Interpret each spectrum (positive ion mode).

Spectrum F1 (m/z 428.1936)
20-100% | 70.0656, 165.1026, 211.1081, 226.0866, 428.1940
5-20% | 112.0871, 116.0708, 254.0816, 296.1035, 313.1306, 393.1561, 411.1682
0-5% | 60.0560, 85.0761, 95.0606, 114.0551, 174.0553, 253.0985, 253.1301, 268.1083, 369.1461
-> Likely formula C21H25N5O5 ([M+H]+, ion C21H26N5O5+). Confidence 0.94. tR 3.3 min.
Peaks:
  428.1940: C21H26N5O5+ (precursor)
  411.1682: C21H23N4O5+ (NH3 lost)
  393.1561: C21H21N4O4+ (H2O + NH3 lost)
  313.1306: C16H17N4O3+ (C5H9NO2 lost)
  296.1035: C16H14N3O3+ (C5H12N2O2 lost)
  254.0816: C15H12NO3+ (C6H14N4O2 lost)
  226.0866: C14H12NO2+
  211.1081: C10H15N2O3+
  165.1026: C9H13N2O+
  116.0708: C5H10NO2+
  112.0871: C5H10N3+
  95.0606: C5H7N2+
  70.0656: C4H8N+

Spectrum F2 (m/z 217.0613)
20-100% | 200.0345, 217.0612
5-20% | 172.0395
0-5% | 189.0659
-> The ion is C11H9N2O3+. Confidence 1.00. tR 3.3 min.
Peaks:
  217.0612: C11H9N2O3+ (precursor)
  200.0345: C11H6NO3+ (NH3 lost)
  189.0659: C10H9N2O2+ (CO lost)
  172.0395: C10H6NO2+ (CH3NO lost)

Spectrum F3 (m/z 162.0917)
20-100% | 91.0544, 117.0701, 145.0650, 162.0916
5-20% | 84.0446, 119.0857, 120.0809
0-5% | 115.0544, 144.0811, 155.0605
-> The ion is C10H12NO+. Confidence 0.99. tR 3.3 min.
Peaks:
  162.0916: C10H12NO+ (precursor)
  145.0650: C10H9O+ (NH3 lost)
  120.0809: C8H10N+ (C2H2O lost)
  119.0857: C9H11+ (HNCO lost)
  117.0701: C9H9+ (CH3NO lost)
  91.0544: C7H7+ (C3H5NO lost)
  84.0446: C4H6NO+ (C6H6 lost)

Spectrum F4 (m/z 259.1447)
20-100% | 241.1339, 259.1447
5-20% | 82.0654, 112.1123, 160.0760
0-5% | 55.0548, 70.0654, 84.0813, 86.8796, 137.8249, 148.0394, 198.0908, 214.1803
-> Likely formula C15H18N2O2 ([M+H]+, ion C15H19N2O2+). Confidence 0.93. tR 3.3 min.
Peaks:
  259.1447: C15H19N2O2+ (precursor)
  241.1339: C15H17N2O+ (H2O lost)
  160.0760: C10H10NO+ (C5H9NO lost)
  148.0394: C8H6NO2+ (C7H13N lost)
  112.1123: C7H14N+ (C8H5NO2 lost)
  82.0654: C5H8N+ (C10H11NO2 lost)
  55.0548: C4H7+

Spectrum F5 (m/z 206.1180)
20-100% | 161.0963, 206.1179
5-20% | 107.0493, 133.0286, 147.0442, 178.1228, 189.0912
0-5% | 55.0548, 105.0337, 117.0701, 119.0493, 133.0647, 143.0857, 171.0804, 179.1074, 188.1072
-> The ion is C12H16NO2+. Confidence 0.98. tR 3.3 min.
Peaks:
  206.1179: C12H16NO2+ (precursor)
  189.0912: C12H13O2+ (NH3 lost)
  179.1074: C11H15O2+ (HCN lost)
  178.1228: C11H16NO+ (CO lost)
  161.0963: C11H13O+ (CH3NO lost)
  147.0442: C9H7O2+ (C3H9N lost)
  143.0857: C11H11+ (CH5NO2 lost)
  133.0286: C8H5O2+ (C4H11N lost)
  119.0493: C8H7O+ (C4H9NO lost)
  107.0493: C7H7O+ (C5H9NO lost)
  55.0548: C4H7+ (C8H9NO2 lost)

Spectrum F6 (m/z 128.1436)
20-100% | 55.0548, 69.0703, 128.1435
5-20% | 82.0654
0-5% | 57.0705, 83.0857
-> The ion is C8H18N+. Confidence 1.00. tR 3.4 min.
Peaks:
  128.1435: C8H18N+ (precursor)
  69.0703: C5H9+ (C3H9N lost)
  55.0548: C4H7+ (C4H11N lost)

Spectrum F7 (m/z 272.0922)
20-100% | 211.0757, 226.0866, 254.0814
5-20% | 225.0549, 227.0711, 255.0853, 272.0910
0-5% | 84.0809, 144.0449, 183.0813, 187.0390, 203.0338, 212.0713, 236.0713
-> The ion is C15H14NO4+. Confidence 0.99. tR 3.4 min.
Peaks:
  272.0910: C15H14NO4+ (precursor)
  254.0814: C15H12NO3+ (H2O lost)
  227.0711: C14H11O3+ (CH3NO lost)
  226.0866: C14H12NO2+ (CH2O2 lost)
  225.0549: C14H9O3+ (CH5NO lost)
  211.0757: C14H11O2+ (CH3NO2 lost)

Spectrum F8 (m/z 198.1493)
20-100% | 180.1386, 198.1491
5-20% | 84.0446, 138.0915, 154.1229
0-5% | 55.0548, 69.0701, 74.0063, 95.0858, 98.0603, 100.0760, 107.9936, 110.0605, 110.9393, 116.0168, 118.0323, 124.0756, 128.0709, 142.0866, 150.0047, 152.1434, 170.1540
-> The ion is C11H20NO2+. Confidence 1.00. tR 3.4 min.
Peaks:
  198.1491: C11H20NO2+ (precursor)
  180.1386: C11H18NO+ (H2O lost)
  154.1229: C9H16NO+ (C2H4O lost)
  152.1434: C10H18N+ (CH2O2 lost)
  142.0866: C7H12NO2+ (C4H8 lost)
  138.0915: C8H12NO+ (C3H8O lost)
  110.0605: C6H8NO+ (C5H12O lost)
  84.0446: C4H6NO+ (C7H14O lost)
  55.0548: C4H7+ (C7H13NO2 lost)

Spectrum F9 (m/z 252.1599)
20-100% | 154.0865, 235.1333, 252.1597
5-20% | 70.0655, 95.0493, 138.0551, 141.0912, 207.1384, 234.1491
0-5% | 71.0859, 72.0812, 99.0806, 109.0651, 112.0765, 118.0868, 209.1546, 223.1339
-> Likely formula C14H21NO3 ([M+H]+, ion C14H22NO3+). Confidence 0.95. tR 3.4 min.
Ranked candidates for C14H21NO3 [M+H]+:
  CCCCCc1cc(O)c(C2CCCN2)c(=O)o1 (in silico), p=18%
  CCCCCC1=CC(=O)C2C(=O)NCCCC2O1 (in silico), p=3%
  none of these, p=79%
Peaks:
  252.1597: C14H22NO3+ (precursor)
  235.1333: C14H19O3+ (NH3 lost)
  234.1491: C14H20NO2+ (H2O lost)
  207.1384: C13H19O2+ (CH3NO lost)
  154.0865: C8H12NO2+ (C6H10O lost)
  141.0912: C8H13O2+ (C6H9NO lost)
  138.0551: C7H8NO2+ (C7H14O lost)
  109.0651: C7H9O+ (C7H13NO2 lost)
  95.0493: C6H7O+ (C8H15NO2 lost)
  70.0655: C4H8N+ (C10H14O3 lost)

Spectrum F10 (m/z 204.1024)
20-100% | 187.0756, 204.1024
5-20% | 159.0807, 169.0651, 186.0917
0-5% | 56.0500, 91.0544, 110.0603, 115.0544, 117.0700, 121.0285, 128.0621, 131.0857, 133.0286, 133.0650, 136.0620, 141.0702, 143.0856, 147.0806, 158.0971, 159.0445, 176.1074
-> The ion is C12H14NO2+. Confidence 0.98. tR 3.4 min.
Peaks:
  204.1024: C12H14NO2+ (precursor)
  187.0756: C12H11O2+ (NH3 lost)
  186.0917: C12H12NO+ (H2O lost)
  176.1074: C11H14NO+ (CO lost)
  169.0651: C12H9O+ (H2O + NH3 lost)
  159.0807: C11H11O+ (CH3NO lost)
  159.0445: C10H7O2+ (C2H7N lost)
  158.0971: C11H12N+ (CH2O2 lost)
  147.0806: C10H11O+ (C2H3NO lost)
  143.0856: C11H11+ (CH3NO2 lost)
  141.0702: C11H9+ (CH5NO2 lost)
  133.0650: C9H9O+ (C3H5NO lost)
  133.0286: C8H5O2+ (C4H9N lost)
  131.0857: C10H11+ (C2H3NO2 lost)
  128.0621: C10H8+•
  121.0285: C7H5O2+ (C5H9N lost)
  117.0700: C9H9+ (C3H5NO2 lost)
  115.0544: C9H7+ (C3H7NO2 lost)
  110.0603: C6H8NO+ (C6H6O lost)
  56.0500: C3H6N+ (C9H8O2 lost)

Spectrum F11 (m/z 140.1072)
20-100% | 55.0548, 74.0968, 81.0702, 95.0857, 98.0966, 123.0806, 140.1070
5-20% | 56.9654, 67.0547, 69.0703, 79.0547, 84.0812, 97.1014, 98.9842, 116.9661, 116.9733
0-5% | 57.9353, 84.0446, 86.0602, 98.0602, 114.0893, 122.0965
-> The ion is C8H14NO+. Confidence 1.00. tR 3.4 min.
Peaks:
  140.1070: C8H14NO+ (precursor)
  123.0806: C8H11O+ (NH3 lost)
  122.0965: C8H12N+ (H2O lost)
  98.0966: C6H12N+ (C2H2O lost)
  97.1014: C7H13+ (HNCO lost)
  95.0857: C7H11+ (CH3NO lost)
  84.0812: C5H10N+ (C3H4O lost)
  81.0702: C6H9+ (C2H5NO lost)
  79.0547: C6H7+ (C2H7NO lost)
  74.0968: C4H12N+ (C4H2O lost)
  69.0703: C5H9+ (C3H5NO lost)
  67.0547: C5H7+ (C3H7NO lost)
  55.0548: C4H7+ (C4H7NO lost)

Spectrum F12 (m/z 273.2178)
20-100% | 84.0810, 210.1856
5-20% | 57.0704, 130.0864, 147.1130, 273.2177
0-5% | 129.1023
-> Likely formula C14H28N2O3 ([M+H]+, ion C14H29N2O3+). Class: Carboxylic acids and derivatives. Confidence 1.00. tR 3.4 min.
Ranked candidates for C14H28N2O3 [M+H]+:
  N(6)-(Octanoyl)lysine, CCCCCCCC(=O)NCCCCC(N)C(=O)O, p=30%
  Lys-C8:0, CCCCCCCC(=O)NC(CCCCN)C(=O)O, p=15%
  none of these, p=55%
Peaks:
  273.2177: C14H29N2O3+ (precursor)
  210.1856: C13H24NO+ (CH5NO2 lost)
  147.1130: C6H15N2O2+ (C8H14O lost)
  130.0864: C6H12NO2+ (C8H17NO lost)
  84.0810: C5H10N+ (C9H19NO3 lost)
  57.0704: C4H9+

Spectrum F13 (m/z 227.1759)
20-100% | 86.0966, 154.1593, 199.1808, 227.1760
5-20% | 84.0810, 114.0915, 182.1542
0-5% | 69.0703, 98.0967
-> The ion is C12H23N2O2+. Class: Carboxylic acids and derivatives. Confidence 1.00. tR 3.4 min.
Peaks:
  227.1760: C12H23N2O2+ (precursor)
  199.1808: C11H23N2O+ (CO lost)
  182.1542: C11H20NO+ (CH3NO lost)
  154.1593: C10H20N+ (C2H3NO2 lost)
  114.0915: C6H12NO+ (C6H11NO lost)
  86.0966: C5H12N+ (C7H11NO2 lost)
  84.0810: C5H10N+ (C7H13NO2 lost)
  69.0703: C5H9+ (C7H14N2O2 lost)

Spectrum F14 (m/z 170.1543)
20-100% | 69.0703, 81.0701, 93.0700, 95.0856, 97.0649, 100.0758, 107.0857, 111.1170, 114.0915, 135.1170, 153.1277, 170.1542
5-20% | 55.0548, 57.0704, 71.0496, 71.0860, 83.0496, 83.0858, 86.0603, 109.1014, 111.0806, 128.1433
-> The ion is C10H20NO+. Confidence 1.00. tR 3.5 min.
Peaks:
  170.1542: C10H20NO+ (precursor)
  153.1277: C10H17O+ (NH3 lost)
  135.1170: C10H15+ (H2O + NH3 lost)
  128.1433: C8H18N+ (C2H2O lost)
  114.0915: C6H12NO+ (C4H8 lost)
  111.1170: C8H15+ (C2H5NO lost)
  111.0806: C7H11O+ (C3H9N lost)
  109.1014: C8H13+ (C2H7NO lost)
  107.0857: C8H11+ (C2H9NO lost)
  100.0758: C5H10NO+ (C5H10 lost)
  97.0649: C6H9O+ (C4H11N lost)
  95.0856: C7H11+ (C3H9NO lost)
  93.0700: C7H9+ (C3H11NO lost)
  86.0603: C4H8NO+ (C6H12 lost)
  83.0858: C6H11+ (C4H9NO lost)
  83.0496: C5H7O+ (C5H13N lost)
  81.0701: C6H9+ (C4H11NO lost)
  71.0860: C5H11+ (C5H9NO lost)
  71.0496: C4H7O+ (C6H13N lost)
  69.0703: C5H9+ (C5H11NO lost)
  57.0704: C4H9+ (C6H11NO lost)
  55.0548: C4H7+ (C6H13NO lost)

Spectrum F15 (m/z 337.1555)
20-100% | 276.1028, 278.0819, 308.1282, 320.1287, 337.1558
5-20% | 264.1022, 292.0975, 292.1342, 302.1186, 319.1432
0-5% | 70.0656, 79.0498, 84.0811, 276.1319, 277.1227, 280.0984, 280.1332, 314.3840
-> Likely formula C20H20N2O3 ([M+H]+, ion C20H21N2O3+). Confidence 0.94. tR 3.5 min.
Peaks:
  337.1558: C20H21N2O3+ (precursor)
  320.1287: C20H18NO3+ (NH3 lost)
  308.1282: C19H18NO3+ (CH3N lost)
  302.1186: C20H16NO2+ (H2O + NH3 lost)
  292.1342: C19H18NO2+ (CH3NO lost)
  292.0975: C18H14NO3+ (C2H7N lost)
  280.1332: C18H18NO2+ (C2H3NO lost)
  278.0819: C17H12NO3+ (C3H9N lost)
  277.1227: C19H17O2+ (CH4N2O lost)
  276.1028: C18H14NO2+ (C2H7NO lost)
  264.1022: C17H14NO2+ (C3H7NO lost)
  84.0811: C5H10N+
  70.0656: C4H8N+

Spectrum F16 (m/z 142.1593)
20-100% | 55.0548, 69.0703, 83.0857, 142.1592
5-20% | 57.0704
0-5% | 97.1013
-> The ion is C9H20N+. Confidence 1.00. tR 3.5 min.
Peaks:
  142.1592: C9H20N+ (precursor)
  83.0857: C6H11+ (C3H9N lost)
  69.0703: C5H9+ (C4H11N lost)
  57.0704: C4H9+ (C5H11N lost)
  55.0548: C4H7+ (C5H13N lost)

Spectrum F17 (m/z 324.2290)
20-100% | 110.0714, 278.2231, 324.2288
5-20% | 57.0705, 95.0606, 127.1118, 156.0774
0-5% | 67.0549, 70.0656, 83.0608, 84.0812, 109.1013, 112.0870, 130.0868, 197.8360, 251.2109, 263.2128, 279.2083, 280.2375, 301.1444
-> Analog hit: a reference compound | CCCCCC(C)NC(Cc1cnc[nH]1)C(=O)O | [M+H]+ | delta +70.0419 | +C4H6O. (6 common, 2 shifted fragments) So [M+H]+ of C17H29N3O3. The scaffold is a hypothesis. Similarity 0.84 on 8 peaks. tR 3.5 min.
Peaks:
  324.2288: C17H30N3O3+ (precursor)
  278.2231: C16H28N3O+ (CH2O2 lost)
  156.0774: C6H10N3O2+ (C11H20O lost)
  127.1118: C8H15O+ (C9H15N3O2 lost)
  112.0870: C5H10N3+
  110.0714: C5H8N3+
  95.0606: C5H7N2+
  83.0608: C4H7N2+
  57.0705: C4H9+

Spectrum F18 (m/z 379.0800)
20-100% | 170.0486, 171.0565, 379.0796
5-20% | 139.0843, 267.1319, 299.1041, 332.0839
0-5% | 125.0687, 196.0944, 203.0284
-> Not annotated. tR 3.5 min.

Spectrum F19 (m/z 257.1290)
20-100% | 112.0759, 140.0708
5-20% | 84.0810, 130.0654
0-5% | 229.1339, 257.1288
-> The ion is C15H17N2O2+. Confidence 1.00. tR 3.6 min.
Peaks:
  257.1288: C15H17N2O2+ (precursor)
  229.1339: C14H17N2O+ (CO lost)
  140.0708: C7H10NO2+ (C8H7N lost)
  130.0654: C9H8N+ (C6H9NO2 lost)
  112.0759: C6H10NO+ (C9H7NO lost)
  84.0810: C5H10N+ (C10H7NO2 lost)

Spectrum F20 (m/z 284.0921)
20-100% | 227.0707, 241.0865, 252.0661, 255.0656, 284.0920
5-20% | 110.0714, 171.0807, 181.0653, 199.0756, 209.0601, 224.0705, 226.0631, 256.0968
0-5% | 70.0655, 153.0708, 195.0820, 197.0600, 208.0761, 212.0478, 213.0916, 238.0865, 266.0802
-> The ion is C16H14NO4+. Confidence 0.99. tR 3.6 min.
Peaks:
  284.0920: C16H14NO4+ (precursor)
  256.0968: C15H14NO3+ (CO lost)
  255.0656: C15H11O4+ (CH3N lost)
  252.0661: C15H10NO3+ (CH4O lost)
  241.0865: C15H13O3+ (HNCO lost)
  238.0865: C15H12NO2+ (CH2O2 lost)
  227.0707: C14H11O3+ (C2H3NO lost)
  226.0631: C14H10O3+•
  224.0705: C14H10NO2+ (C2H4O2 lost)
  209.0601: C14H9O2+ (C2H5NO2 lost)
  208.0761: C14H10NO+ (C2H4O3 lost)
  199.0756: C13H11O2+ (C3H3NO2 lost)
  197.0600: C13H9O2+ (C3H5NO2 lost)
  181.0653: C13H9O+ (C3H5NO3 lost)
  171.0807: C12H11O+ (C4H3NO3 lost)
  153.0708: C12H9+ (C4H5NO4 lost)
  70.0655: C4H8N+

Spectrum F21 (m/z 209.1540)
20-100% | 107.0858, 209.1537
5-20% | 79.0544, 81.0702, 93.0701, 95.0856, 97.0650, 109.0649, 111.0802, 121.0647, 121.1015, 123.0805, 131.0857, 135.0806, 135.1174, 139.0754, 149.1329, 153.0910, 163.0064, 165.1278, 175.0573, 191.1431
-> The ion is C13H21O2+. Confidence 1.00. tR 3.6 min.
Peaks:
  209.1537: C13H21O2+ (precursor)
  191.1431: C13H19O+ (H2O lost)
  165.1278: C11H17O+ (C2H4O lost)
  153.0910: C9H13O2+ (C4H8 lost)
  149.1329: C11H17+ (C2H4O2 lost)
  139.0754: C8H11O2+ (C5H10 lost)
  135.1174: C10H15+ (C3H6O2 lost)
  135.0806: C9H11O+ (C4H10O lost)
  131.0857: C10H11+ (C3H10O2 lost)
  123.0805: C8H11O+ (C5H10O lost)
  121.1015: C9H13+ (C4H8O2 lost)
  121.0647: C8H9O+ (C5H12O lost)
  111.0802: C7H11O+ (C6H10O lost)
  109.0649: C7H9O+ (C6H12O lost)
  107.0858: C8H11+ (C5H10O2 lost)
  97.0650: C6H9O+ (C7H12O lost)
  95.0856: C7H11+ (C6H10O2 lost)
  93.0701: C7H9+ (C6H12O2 lost)
  81.0702: C6H9+ (C7H12O2 lost)
  79.0544: C6H7+ (C7H14O2 lost)

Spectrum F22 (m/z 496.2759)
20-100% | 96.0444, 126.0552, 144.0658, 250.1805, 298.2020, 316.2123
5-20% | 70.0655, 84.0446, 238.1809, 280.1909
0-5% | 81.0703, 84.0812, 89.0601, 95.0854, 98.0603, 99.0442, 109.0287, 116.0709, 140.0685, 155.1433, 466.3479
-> Likely formula C22H41NO11 ([M+H]+, ion C22H42NO11+). Class: Organooxygen compounds. Confidence 0.98. tR 3.7 min.
Peaks:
  316.2123: C16H30NO5+ (C6H12O6 lost)
  298.2020: C16H28NO4+ (C6H14O7 lost)
  250.1805: C15H24NO2+
  238.1809: C14H24NO2+
  144.0658: C6H10NO3+
  126.0552: C6H8NO2+
  109.0287: C6H5O2+
  96.0444: C5H6NO+
  89.0601: C4H9O2+
  84.0446: C4H6NO+
  70.0655: C4H8N+

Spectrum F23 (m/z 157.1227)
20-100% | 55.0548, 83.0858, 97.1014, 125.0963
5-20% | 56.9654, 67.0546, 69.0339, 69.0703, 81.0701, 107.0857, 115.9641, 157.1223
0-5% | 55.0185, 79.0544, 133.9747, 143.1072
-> The ion is C9H17O2+. Confidence 1.00. tR 3.7 min.
Peaks:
  157.1223: C9H17O2+ (precursor)
  125.0963: C8H13O+ (CH4O lost)
  107.0857: C8H11+ (CH6O2 lost)
  97.1014: C7H13+ (C2H4O2 lost)
  83.0858: C6H11+ (C3H6O2 lost)
  81.0701: C6H9+ (C3H8O2 lost)
  79.0544: C6H7+ (C3H10O2 lost)
  69.0703: C5H9+ (C4H8O2 lost)
  69.0339: C4H5O+ (C5H12O lost)
  67.0546: C5H7+ (C4H10O2 lost)
  55.0548: C4H7+ (C5H10O2 lost)

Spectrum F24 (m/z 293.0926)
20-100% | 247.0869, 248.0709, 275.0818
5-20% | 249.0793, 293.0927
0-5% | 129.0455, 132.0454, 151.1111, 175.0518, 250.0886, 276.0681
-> Likely formula C17H12N2O3 ([M+H]+, ion C17H13N2O3+). Confidence 0.83. tR 3.7 min.
Peaks:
  293.0927: C17H13N2O3+ (precursor)
  275.0818: C17H11N2O2+ (H2O lost)
  249.0793: C16H11NO2+•
  248.0709: C16H10NO2+ (CH3NO lost)
  247.0869: C16H11N2O+ (CH2O2 lost)

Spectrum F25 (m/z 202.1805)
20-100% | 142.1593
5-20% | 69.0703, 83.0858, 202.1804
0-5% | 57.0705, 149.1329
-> Likely formula C11H23NO2 ([M+H]+, ion C11H24NO2+). Confidence 0.99. tR 3.7 min.
Peaks:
  202.1804: C11H24NO2+ (precursor)
  142.1593: C9H20N+ (C2H4O2 lost)
  83.0858: C6H11+ (C5H13NO2 lost)
  69.0703: C5H9+ (C6H15NO2 lost)

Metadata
Study organism: Bacteria
Instrument: Q Exactive
Study design: Cheese-associated bacterial cultures were grown under different levels of iron limitation, with and without added iron, and extracted with methanol to look for siderophores. Cultures of two isolates and a CCA medium series are compared across dilution levels of the medium.
Treatment: iron added
Strain: JB182
Dataset: Cheese culture extracts 20190516
